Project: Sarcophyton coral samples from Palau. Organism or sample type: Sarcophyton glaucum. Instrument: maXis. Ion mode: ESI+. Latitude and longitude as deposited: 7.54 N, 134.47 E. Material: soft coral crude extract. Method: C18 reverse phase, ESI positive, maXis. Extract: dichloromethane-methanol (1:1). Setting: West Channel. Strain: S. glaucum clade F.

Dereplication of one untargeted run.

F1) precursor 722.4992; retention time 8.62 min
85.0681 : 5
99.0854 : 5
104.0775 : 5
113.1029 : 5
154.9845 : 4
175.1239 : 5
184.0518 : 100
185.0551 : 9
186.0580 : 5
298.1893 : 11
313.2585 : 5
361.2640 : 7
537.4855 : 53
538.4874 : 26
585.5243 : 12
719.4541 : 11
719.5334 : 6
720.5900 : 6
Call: Fragments are those of a phosphatidylserine. Mass fits PS 31:0, C37H72NO10P, as [M+H]+.

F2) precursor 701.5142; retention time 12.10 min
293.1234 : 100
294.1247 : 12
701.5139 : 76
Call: Formula only (level 4): C37H67F3N6OS, [M+H]+.
